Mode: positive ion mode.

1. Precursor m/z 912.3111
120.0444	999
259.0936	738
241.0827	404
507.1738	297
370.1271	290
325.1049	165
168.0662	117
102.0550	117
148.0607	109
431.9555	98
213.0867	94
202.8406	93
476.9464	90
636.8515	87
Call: Unassigned. Retention 2.0 min.

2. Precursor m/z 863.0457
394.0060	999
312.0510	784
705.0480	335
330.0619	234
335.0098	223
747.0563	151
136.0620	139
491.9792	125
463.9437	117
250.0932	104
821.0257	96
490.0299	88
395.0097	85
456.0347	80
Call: Not annotated. Retention 2.3 min.

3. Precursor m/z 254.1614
195.1128	999	C10H15N2O2+ loss of CH5N3
194.1287	574	C10H16N3O+ loss of CH4N2O
167.1178	450	C9H15N2O+ loss of C2H5N3O
70.0650	308	C4H8N+
254.1609	263	C11H20N5O2+ precursor
125.0708	201	C6H9N2O+
98.0599	190	C5H8NO+
166.1338	112	C9H16N3+ loss of C2H4N2O2
97.0759	108	C5H9N2+
122.0966	43	C8H12N+
195.1333	43
112.0871	37
237.1328	35
89.9014	30
Call: Ion formula C11H20N5O2+; adduct and structure open. (p = 1.00). Retention 1.2 min.

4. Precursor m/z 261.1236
120.0807	999	C8H10N+
70.0649	547	C4H8N+
136.0758	346	C8H10NO+
86.0598	312	C4H8NO+
68.0493	185	C4H6N+
107.0489	182	C7H7O+
171.1318	174
114.0548	156	C5H8NO2+
98.0598	110	C5H8NO+
84.0806	105	C5H10N+
128.0704	68	C6H10NO2+
261.1246	61	C14H17N2O3+ precursor
91.0542	58	C7H7+
170.0688	52
Call: Ion formula C14H17N2O3+; adduct and structure open. (p = 1.00). Retention 1.2 min.

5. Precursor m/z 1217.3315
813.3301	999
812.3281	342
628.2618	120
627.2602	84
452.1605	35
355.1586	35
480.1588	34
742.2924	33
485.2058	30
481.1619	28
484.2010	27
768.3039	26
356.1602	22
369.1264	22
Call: Not annotated. Retention 1.2 min.

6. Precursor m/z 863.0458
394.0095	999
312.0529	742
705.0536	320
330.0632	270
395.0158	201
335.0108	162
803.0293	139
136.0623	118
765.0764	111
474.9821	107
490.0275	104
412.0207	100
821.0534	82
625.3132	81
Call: Unassigned. Retention 2.2 min.

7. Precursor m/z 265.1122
123.0791	999	C6H9N3+•
122.0713	708	C6H8N3+
81.0446	168	C4H5N2+
265.1125	123	C12H17N4OS+ precursor
115.0449	69
220.0905	62	C11H14N3S+ loss of CH3NO
55.0542	61	C4H7+
237.1180	57
116.0530	56	C5H10NS+
69.0698	52	C5H9+
174.1041	47
81.0700	45	C6H9+
95.0853	36
83.0857	36
Call: Ion formula C12H17N4OS+; adduct and structure open. (p = 1.00). Retention 2.7 min.

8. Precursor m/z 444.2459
244.1293	999	C10H18N3O4+
70.0648	370	C4H8N+
147.0761	306	C5H11N2O3+
173.1283	122	C8H17N2O2+
130.0497	91	C5H8NO3+
227.1030	87	C10H15N2O4+
86.0960	32
244.1002	30
Call: C19H34N5O7+; most likely C19H33N5O7 as [M+H]+. No structure assigned. (p = 0.96). Retention 2.4 min.

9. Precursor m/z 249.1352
249.1347	999	C12H17N4O2+ precursor
219.1241	469	C11H15N4O+ loss of CH2O
174.1026	253	C10H12N3+ loss of C2H5NO2
81.0444	135	C4H5N2+
176.0822	84	C9H10N3O+ loss of C3H7NO
178.0968	81	C9H12N3O+ loss of C3H5NO
137.0816	68	C6H9N4+
123.0793	66	C6H9N3+•
189.1132	65	C10H13N4+ loss of C2H4O2
203.1292	63	C11H15N4+ loss of CH2O2
122.0713	62	C6H8N3+
186.1024	62	C11H12N3+ loss of CH5NO2
134.0712	58	C7H8N3+
148.0869	58	C8H10N3+
Call: Tentative composition C12H17N4O2+. (p = 0.79). Retention 1.3 min.

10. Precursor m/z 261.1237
70.0650	999	C4H8N+
136.0758	624	C8H10NO+
107.0491	542	C7H7O+
120.0808	375
155.0817	131	C7H11N2O2+
113.0709	104	C5H9N2O+
86.0599	98
98.0599	87	C5H8NO+
86.0964	84
154.0737	81
261.1245	80	C14H17N2O3+ precursor
68.0494	66
119.0490	60	C8H7O+
91.0541	56
Call: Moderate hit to cyclo(tyrosyl-prolyl), Oc1ccc(CC2N=C(O)C3CCCN3C2=O)cc1; C14H16N2O3 as [M+H]+. The formula is firmer than the structure. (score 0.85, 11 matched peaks). Retention 2.6 min.

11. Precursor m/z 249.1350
249.1346	999	C12H17N4O2+ precursor
219.1241	470	C11H15N4O+ loss of CH2O
174.1023	318	C10H12N3+ loss of C2H5NO2
176.0813	124	C9H10N3O+ loss of C3H7NO
81.0444	120	C4H5N2+
123.0785	89	C6H9N3+•
137.0819	86	C6H9N4+
178.0969	82	C9H12N3O+ loss of C3H5NO
134.0708	69	C7H8N3+
122.0709	68	C6H8N3+
148.0864	62	C8H10N3+
189.1135	54	C10H13N4+ loss of C2H4O2
174.9908	53
204.1141	53
Call: Tentative composition C12H17N4O2+. (p = 0.79). Retention 1.2 min.

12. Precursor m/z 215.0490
125.0710	999	C6H9N2O+ loss of C2H2O2S
169.0612	564	C7H9N2O3+ loss of CH2S
97.0760	128	C5H9N2+
70.0651	83	C4H8N+
141.0659	79	C6H9N2O2+ loss of C2H2OS
74.0965	51
55.9343	48
151.0497	46	C7H7N2O2+ loss of CH4OS
58.0649	35
86.0967	35
56.0495	30
55.0544	29
131.9908	22
96.9715	21
Call: Tentative composition C8H11N2O3S+. (p = 0.80). Retention 1.9 min.

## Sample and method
Organism: Escherichia coli
MS platform: Orbitrap ID-X
Sample: method: Orbitrap ID-X LC-MS/MS; medium: M9; extract: methanol pellet extraction
Dataset: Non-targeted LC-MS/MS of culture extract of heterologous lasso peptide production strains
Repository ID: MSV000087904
